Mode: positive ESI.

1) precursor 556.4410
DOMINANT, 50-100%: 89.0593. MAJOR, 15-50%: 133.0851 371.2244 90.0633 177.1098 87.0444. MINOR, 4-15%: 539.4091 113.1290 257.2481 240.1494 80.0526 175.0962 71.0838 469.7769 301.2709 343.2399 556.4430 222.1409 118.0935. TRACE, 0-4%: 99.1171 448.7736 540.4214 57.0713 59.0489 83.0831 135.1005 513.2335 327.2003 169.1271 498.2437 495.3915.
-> Ion C28H62NO9+, likely [M+NH4]+ of C28H58O9; structure open. Class: Organooxygen compounds. Eluted at 5.4 min.
Peaks:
556.4430: C28H62NO9+ precursor
257.2481: C16H33O2+
175.0962: C8H15O4+
133.0851: C6H13O3+
89.0593: C4H9O2+
87.0444: C4H7O2+
Possible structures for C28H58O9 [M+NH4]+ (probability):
Octaethylene glycol monododecyl ether, CCCCCCCCCCCCOCCOCCOCCOCCOCCOCCOCCOCCO, p=50%
something else, p=50%

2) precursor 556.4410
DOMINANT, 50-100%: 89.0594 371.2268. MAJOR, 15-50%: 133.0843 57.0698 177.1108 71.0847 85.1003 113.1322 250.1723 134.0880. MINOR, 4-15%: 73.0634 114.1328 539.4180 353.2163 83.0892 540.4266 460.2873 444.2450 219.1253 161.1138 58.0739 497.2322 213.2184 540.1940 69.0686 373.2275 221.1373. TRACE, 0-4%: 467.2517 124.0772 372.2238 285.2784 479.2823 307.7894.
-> Ion C28H62NO9+, likely [M+NH4]+ of C28H58O9; structure open. Eluted at 5.1 min.
Peaks:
539.4180: C28H59O9+ loss of NH3
371.2268: C16H35O9+
250.1723: C19H22+•
221.1373: C10H21O5+
113.1322: C8H17+
89.0594: C4H9O2+
85.1003: C6H13+
71.0847: C5H11+
57.0698: C4H9+
Possible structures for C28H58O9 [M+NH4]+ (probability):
Octaethylene glycol monododecyl ether, CCCCCCCCCCCCOCCOCCOCCOCCOCCOCCOCCOCCO, p=50%
something else, p=50%

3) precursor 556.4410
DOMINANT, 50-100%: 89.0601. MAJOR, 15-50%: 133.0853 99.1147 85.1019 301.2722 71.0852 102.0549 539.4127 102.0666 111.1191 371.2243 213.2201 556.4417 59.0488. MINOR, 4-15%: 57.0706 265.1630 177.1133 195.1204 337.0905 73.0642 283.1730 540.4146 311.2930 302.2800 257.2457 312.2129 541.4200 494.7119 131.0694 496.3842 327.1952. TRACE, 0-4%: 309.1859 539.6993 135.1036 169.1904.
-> Ion formula C28H62NO9+; adduct and structure open. Eluted at 5.5 min.
Peaks:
556.4417: C28H62NO9+ precursor
539.4127: C28H59O9+ loss of NH3
496.3842: C25H54NO8+ loss of C3H8O
301.2722: C18H37O3+
265.1630: C12H25O6+
213.2201: C14H29O+
133.0853: C6H13O3+
131.0694: C6H11O3+
89.0601: C4H9O2+
85.1019: C6H13+
73.0642: C4H9O+
71.0852: C5H11+
59.0488: C3H7O+
57.0706: C4H9+

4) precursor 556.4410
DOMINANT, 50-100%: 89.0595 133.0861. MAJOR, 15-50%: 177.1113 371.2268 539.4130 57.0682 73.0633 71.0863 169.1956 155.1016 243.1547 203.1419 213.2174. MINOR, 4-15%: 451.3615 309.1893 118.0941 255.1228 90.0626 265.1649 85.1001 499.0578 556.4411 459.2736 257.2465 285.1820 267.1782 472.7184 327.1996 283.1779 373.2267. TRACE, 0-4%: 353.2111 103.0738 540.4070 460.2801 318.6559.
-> Ion C28H62NO9+, likely [M+NH4]+ of C28H58O9; structure open. Class: Organooxygen compounds. Eluted at 5.0 min.
Peaks:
556.4411: C28H62NO9+ precursor
539.4130: C28H59O9+ loss of NH3
451.3615: C24H51O7+
371.2268: C16H35O9+
327.1996: C14H31O8+
265.1649: C12H25O6+
257.2465: C16H33O2+
255.1228: C13H19O5+
203.1419: C14H19O+
177.1113: C8H17O4+
169.1956: C12H25+
133.0861: C6H13O3+
89.0595: C4H9O2+
85.1001: C6H13+
71.0863: C5H11+
Possible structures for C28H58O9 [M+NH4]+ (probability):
Octaethylene glycol monododecyl ether, CCCCCCCCCCCCOCCOCCOCCOCCOCCOCCOCCOCCO, p=50%
CCCCCCOCCOCCOCCOCCOCCOCCOCCOCCOCCCCCC, p=4%
something else, p=46%

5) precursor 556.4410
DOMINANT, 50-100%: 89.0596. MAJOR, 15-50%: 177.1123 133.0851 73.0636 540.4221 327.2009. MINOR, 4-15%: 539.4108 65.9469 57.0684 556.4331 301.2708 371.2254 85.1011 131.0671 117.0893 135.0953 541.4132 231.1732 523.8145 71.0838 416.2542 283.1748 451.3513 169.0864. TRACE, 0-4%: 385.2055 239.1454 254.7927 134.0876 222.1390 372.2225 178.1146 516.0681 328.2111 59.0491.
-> Ion C28H62NO9+, likely [M+NH4]+ of C28H58O9; structure open. Class: Organooxygen compounds. Eluted at 5.0 min.
Peaks:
371.2254: C16H35O9+
327.2009: C14H31O8+
283.1748: C12H27O7+
231.1732: C16H23O+
177.1123: C8H17O4+
169.0864: C9H13O3+
133.0851: C6H13O3+
89.0596: C4H9O2+
85.1011: C6H13+
Possible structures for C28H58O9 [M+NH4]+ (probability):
Octaethylene glycol monododecyl ether, CCCCCCCCCCCCOCCOCCOCCOCCOCCOCCOCCOCCO, p=50%
CCCCCCOCCOCCOCCOCCOCCOCCOCCOCCOCCCCCC, p=11%
something else, p=39%

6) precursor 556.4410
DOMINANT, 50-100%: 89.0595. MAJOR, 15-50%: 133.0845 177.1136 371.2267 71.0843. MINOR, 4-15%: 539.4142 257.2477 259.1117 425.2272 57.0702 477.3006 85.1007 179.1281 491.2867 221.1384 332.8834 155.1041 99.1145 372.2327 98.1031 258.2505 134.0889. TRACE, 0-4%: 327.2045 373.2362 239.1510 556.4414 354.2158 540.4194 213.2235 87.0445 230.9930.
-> Ion C28H62NO9+, likely [M+NH4]+ of C28H58O9; structure open. Class: Organooxygen compounds. Eluted at 5.1 min.
Peaks:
556.4414: C28H62NO9+ precursor
539.4142: C28H59O9+ loss of NH3
371.2267: C16H35O9+
257.2477: C16H33O2+
221.1384: C10H21O5+
179.1281: C8H19O4+
89.0595: C4H9O2+
85.1007: C6H13+
57.0702: C4H9+
Possible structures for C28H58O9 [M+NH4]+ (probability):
Octaethylene glycol monododecyl ether, CCCCCCCCCCCCOCCOCCOCCOCCOCCOCCOCCOCCO, p=50%
something else, p=50%

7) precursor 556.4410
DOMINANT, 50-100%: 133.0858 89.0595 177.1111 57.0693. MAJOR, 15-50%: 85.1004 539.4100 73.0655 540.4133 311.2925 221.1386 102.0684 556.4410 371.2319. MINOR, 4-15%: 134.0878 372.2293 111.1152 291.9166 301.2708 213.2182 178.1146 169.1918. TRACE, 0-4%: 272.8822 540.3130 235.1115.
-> Ion formula C28H62NO9+; adduct and structure open. Class: Organooxygen compounds. Eluted at 5.3 min.
Peaks:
556.4410: C28H62NO9+ precursor
540.4133: C27H58NO9+ loss of CH4
221.1386: C10H21O5+
177.1111: C8H17O4+
133.0858: C6H13O3+
89.0595: C4H9O2+
85.1004: C6H13+
73.0655: C4H9O+
57.0693: C4H9+

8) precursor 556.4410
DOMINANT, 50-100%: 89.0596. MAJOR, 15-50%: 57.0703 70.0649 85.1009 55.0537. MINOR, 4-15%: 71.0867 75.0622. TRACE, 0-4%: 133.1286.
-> Ion formula C28H62NO9+; adduct and structure open. Class: Organooxygen compounds. Eluted at 5.2 min.
Peaks:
89.0596: C4H9O2+
85.1009: C6H13+
57.0703: C4H9+
55.0537: C4H7+

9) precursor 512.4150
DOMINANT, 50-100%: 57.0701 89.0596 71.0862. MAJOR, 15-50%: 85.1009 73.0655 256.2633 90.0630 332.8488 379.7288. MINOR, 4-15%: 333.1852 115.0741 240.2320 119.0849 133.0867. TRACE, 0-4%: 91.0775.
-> Ion formula C26H58NO8+; adduct and structure open. Class: Organooxygen compounds. Eluted at 5.0 min.
Peaks:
256.2633: C16H34NO+
240.2320: C15H30NO+
133.0867: C6H13O3+
119.0849: C9H11+
89.0596: C4H9O2+
85.1009: C6H13+
73.0655: C4H9O+
71.0862: C5H11+
57.0701: C4H9+

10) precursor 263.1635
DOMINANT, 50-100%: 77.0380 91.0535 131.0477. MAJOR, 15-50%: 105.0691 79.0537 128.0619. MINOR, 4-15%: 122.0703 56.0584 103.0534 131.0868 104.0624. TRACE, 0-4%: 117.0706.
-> Ion formula C16H23O3+; adduct and structure open. Possibly formed in the source. Eluted at 5.4 min.
Peaks:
128.0619: C10H8+•
105.0691: C8H9+
103.0534: C8H7+
91.0535: C7H7+
79.0537: C6H7+
77.0380: C6H5+

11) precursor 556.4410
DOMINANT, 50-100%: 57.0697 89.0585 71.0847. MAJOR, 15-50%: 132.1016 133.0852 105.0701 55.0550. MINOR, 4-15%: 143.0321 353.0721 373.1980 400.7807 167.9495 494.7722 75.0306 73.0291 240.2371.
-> Ion formula C28H62NO9+; adduct and structure open. Eluted at 5.0 min.
Peaks:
133.0852: C6H13O3+
105.0701: C8H9+
73.0291: C3H5O2+
71.0847: C5H11+
57.0697: C4H9+
55.0550: C4H7+

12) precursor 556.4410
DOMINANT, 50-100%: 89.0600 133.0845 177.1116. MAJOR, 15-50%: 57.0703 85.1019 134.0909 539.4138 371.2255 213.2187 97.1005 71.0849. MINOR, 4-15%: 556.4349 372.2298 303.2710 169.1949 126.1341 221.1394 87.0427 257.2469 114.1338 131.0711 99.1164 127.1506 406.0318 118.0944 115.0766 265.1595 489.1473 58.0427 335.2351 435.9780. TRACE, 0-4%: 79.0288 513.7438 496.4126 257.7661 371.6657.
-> Ion C28H62NO9+, likely [M+NH4]+ of C28H58O9; structure open. Class: Organooxygen compounds. Eluted at 5.3 min.
Peaks:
539.4138: C28H59O9+ loss of NH3
371.2255: C16H35O9+
257.2469: C16H33O2+
221.1394: C10H21O5+
177.1116: C8H17O4+
169.1949: C12H25+
131.0711: C6H11O3+
99.1164: C7H15+
97.1005: C7H13+
89.0600: C4H9O2+
85.1019: C6H13+
71.0849: C5H11+
57.0703: C4H9+
Possible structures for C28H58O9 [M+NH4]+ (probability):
Octaethylene glycol monododecyl ether, CCCCCCCCCCCCOCCOCCOCCOCCOCCOCCOCCOCCO, p=50%
something else, p=50%

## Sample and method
Source: Tunicata
Instrument: 6545 Q-TOF LC/MS
Preparation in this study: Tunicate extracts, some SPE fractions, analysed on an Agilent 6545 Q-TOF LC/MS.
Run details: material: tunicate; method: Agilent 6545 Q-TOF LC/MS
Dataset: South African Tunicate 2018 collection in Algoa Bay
Keywords: tunicate, Didemnum, lissoclinum, Proteobacteria, Natural Product, South African
